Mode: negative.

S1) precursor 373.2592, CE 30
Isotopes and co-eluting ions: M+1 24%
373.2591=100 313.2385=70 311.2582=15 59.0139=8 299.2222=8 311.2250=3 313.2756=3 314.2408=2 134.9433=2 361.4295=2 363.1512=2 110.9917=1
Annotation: Composition C20H37O6-; not identified further. Observed at 11.8 min.

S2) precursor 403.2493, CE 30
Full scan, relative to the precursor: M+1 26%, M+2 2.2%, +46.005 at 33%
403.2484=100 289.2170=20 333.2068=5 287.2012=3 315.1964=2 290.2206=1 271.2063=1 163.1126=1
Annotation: Composition C24H35O5-; not identified further. Observed at 11.8 min.

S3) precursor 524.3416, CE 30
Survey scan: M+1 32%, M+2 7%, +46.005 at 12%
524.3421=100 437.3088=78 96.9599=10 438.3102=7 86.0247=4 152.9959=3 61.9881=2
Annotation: Formula only (level 4): C29H51NO5S, [M-H]-. Observed at 11.8 min.

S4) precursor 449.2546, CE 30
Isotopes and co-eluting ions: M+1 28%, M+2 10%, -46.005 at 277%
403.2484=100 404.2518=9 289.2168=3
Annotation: Composition C25H37O7-; not identified further. Observed at 11.8 min.

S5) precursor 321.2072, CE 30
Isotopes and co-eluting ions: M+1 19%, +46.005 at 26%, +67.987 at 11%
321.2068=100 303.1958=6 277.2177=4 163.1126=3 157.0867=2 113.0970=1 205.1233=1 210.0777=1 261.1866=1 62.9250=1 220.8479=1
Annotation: Composition C19H29O4-; not identified further. Observed at 12.0 min.

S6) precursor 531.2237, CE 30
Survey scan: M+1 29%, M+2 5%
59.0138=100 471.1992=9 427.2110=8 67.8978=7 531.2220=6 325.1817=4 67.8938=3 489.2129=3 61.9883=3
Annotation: Likely formula C28H36O10 ([M-H]-, ion C28H35O10-). Observed at 12.0 min.
Candidates for C28H36O10 [M-H]-, with the chance of each: 0.21 COC1(C)OC(C)(C)C2CC(=O)C3(C)C(CCC4(C)C(C5=CC(OC(C)=O)OC5=O)OC(=O)C5OC543)C21C; 0.09 CC(=O)OC1CC2C(C)(C)OC(=O)CC(O)C2(C)C2C(O)CC3(C)C(c4ccoc4)OC(=O)C4OC43C12C; 0.05 lucibufagin C, CC(=O)OC1CC2(O)CCC3C(C(O)C(=O)C4(C)C(c5ccc(=O)oc5)CCC34O)C2(C)CC1OC(C)=O; 0.04 Nomilinic acid, CC(=O)OC(CC(=O)O)C1(C)C(C(C)(C)O)CC(=O)C2(C)C1CCC1(C)C(c3ccoc3)OC(=O)C3OC312; 0.03 12alpha-Hydroxyamoorstatin, CC(=O)OC1CC(O)C23COC(O)C1(C)C2CC(O)C1(C)C3C(=O)C(O)C2(C)C(c3ccoc3)CC3OC321; 0.58 something else

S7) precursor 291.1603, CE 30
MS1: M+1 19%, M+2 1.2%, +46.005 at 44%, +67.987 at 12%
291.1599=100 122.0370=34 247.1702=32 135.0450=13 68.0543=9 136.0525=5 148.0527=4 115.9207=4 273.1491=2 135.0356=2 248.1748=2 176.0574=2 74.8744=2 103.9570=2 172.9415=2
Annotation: Likely formula C17H24O4 ([M-H]-, ion C17H23O4-). Observed at 12.1 min.
Candidates for C17H24O4 [M-H]-, with the chance of each: 0.49 Cc1cc(O)cc2c1OC(C)(CCCC(C)C(=O)O)CC2; 0.04 CCC(CC1(C)CCc2cc(O)c(C)c(C)c2O1)C(=O)O; 0.47 something else

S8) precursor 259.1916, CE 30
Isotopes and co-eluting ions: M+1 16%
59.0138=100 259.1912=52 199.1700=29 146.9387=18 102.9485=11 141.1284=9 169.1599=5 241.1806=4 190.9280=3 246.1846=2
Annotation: Composition C14H27O4-; not identified further. Observed at 12.2 min.

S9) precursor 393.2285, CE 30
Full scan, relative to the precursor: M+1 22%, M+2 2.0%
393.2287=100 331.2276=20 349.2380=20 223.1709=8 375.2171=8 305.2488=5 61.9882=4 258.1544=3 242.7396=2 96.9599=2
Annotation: Composition C22H33O6-; not identified further. Observed at 12.2 min.

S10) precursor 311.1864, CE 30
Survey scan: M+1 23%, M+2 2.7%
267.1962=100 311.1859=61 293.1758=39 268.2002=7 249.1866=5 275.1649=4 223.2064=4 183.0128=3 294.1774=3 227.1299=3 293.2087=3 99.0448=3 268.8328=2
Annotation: Likely formula C17H28O5 ([M-H]-, ion C17H27O5-). Observed at 12.2 min.
Candidates for C17H28O5 [M-H]-, with the chance of each: 0.35 11-(2-hydroxy-3,4-dimethyl-5-oxofuran-2-yl)undecanoic acid, CC1=C(C)C(O)(CCCCCCCCCCC(=O)O)OC1=O; 0.65 something else

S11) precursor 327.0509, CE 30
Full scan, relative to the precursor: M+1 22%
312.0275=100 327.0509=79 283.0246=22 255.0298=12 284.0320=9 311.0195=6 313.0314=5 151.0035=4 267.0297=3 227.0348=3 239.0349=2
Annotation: Likely formula C17H12O7 ([M-H]-, ion C17H11O7-). Observed at 12.2 min.

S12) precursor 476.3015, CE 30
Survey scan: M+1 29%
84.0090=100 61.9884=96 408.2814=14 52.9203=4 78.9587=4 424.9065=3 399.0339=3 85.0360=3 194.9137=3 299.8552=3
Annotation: Composition C27H42NO6-; not identified further. This ion alone may not settle the call. Observed at 12.3 min.

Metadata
Instrument: Thermo Scientific Q Exactive Plus
